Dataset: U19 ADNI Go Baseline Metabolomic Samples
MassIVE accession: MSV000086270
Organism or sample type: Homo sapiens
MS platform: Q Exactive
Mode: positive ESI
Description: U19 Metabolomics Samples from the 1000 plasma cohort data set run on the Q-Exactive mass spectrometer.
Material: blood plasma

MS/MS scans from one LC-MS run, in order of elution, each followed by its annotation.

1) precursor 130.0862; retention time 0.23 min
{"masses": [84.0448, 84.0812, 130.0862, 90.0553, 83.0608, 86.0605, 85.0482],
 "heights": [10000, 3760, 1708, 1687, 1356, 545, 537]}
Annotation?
Fragment formulas: 84.0812 C5H10N+, 84.0448 C4H6NO+. C6H12NO2+; most likely C6H11NO2 as [M+H]+. No structure assigned. Estimated probability 0.98.
Chance of each structure for C6H11NO2 [M+H]+: 35% Pipecolic acid, O=C(O)C1CCCCN1 | 7% 2-(prop-1-en-2-ylamino)propanoic acid, C=C(C)NC(C)C(=O)O | 58% not listed

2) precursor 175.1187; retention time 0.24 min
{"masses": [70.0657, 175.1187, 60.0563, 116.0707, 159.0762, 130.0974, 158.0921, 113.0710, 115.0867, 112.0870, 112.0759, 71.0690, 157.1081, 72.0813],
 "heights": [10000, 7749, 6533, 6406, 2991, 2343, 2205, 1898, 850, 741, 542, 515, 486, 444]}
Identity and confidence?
Main product ions: 158.0921 C6H12N3O2+, 130.0974 C5H12N3O+, 116.0707 C5H10NO2+, 70.0657 C4H8N+. Arginine, NC(N)=NCCCC(N)C(=O)O; C6H14N4O2, [M+H]+. No standard was run. Estimated probability 0.93.
Chance of each structure for C6H14N4O2 [M+H]+: 93% Arginine, NC(N)=NCCCC(N)C(=O)O | 7% not listed

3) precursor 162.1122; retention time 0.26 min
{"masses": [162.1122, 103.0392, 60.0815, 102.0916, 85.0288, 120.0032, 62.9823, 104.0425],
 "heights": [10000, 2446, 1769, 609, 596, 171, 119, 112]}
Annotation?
The ion is C7H16NO3+. Estimated probability 1.00.

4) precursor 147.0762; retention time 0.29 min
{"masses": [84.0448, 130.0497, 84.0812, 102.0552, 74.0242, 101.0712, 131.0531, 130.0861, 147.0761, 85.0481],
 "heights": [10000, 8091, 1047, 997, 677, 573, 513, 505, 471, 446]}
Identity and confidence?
Losses: H3N (ammonia) to 130.0497, CH2O2 (formic acid (or H2O + CO)) to 101.0712. Glutamine, C5H10N2O3, [M+H]+, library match (level 2). SMILES N=C(O)CCC(N)C(=O)O

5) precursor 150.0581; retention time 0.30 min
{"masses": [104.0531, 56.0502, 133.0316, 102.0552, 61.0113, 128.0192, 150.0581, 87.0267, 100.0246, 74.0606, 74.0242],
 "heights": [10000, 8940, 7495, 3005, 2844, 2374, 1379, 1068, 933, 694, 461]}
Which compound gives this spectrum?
The precursor loses CH2O2 (formic acid (or H2O + CO)) to 104.0531. [M+H]+, C5H11NO2S, CSCCC(N)C(=O)O, Methionine [level 2]

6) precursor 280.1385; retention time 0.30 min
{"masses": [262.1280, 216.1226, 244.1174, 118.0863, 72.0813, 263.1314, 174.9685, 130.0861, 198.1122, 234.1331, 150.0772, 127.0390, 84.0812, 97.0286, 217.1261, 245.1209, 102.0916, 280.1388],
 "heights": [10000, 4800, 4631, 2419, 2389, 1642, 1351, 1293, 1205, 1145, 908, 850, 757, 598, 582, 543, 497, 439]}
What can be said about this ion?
Peaks explained: 262.1280 C11H20NO6+, 244.1174 C11H18NO5+, 216.1226 C10H18NO4+, 130.0861 C6H12NO2+, 118.0863 C5H12NO2+, 72.0813 C4H10N+. C11H22NO7+; most likely C11H21NO7 as [M+H]+. No structure assigned. Estimated probability 0.99.
Chance of each structure for C11H21NO7 [M+H]+: 16% N-(1-Deoxy-1-fructosyl)valine, CC(C)C(NCC1(O)OC(CO)C(O)C1O)C(=O)O | 8% CC(C)C(NCC(=O)C(O)C(O)C(O)CO)C(=O)O | 7% N-(1-deoxy-fructopyranos-1-yl)-valine betaine, CC(C)C(NCC1(O)OCC(O)C(O)C1O)C(=O)O | 69% not listed

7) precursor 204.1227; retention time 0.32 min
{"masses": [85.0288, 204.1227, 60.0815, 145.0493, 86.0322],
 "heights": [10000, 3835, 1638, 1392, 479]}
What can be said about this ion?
Main product ions: 85.0288 C4H5O2+, 60.0815 C3H10N+. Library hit: Acetylcarnitine; C9H18NO4; [M]+; [N+](C)(C)(C)CC(CC(=O)O)OC(C)=O.

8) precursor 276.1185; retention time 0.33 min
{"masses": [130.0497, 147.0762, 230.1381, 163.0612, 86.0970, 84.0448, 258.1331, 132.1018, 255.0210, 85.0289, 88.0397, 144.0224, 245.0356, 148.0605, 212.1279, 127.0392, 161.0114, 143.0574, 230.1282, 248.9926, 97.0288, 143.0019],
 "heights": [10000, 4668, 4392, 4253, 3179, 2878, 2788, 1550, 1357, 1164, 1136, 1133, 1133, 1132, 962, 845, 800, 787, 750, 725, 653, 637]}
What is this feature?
Main product ions: 163.0612 C6H11O5+, 147.0762 C5H11N2O3+, 130.0497 C5H8NO3+. The ion is C10H18N3O6+. Likely class: Carboxylic acids and derivatives. Estimated probability 0.99.
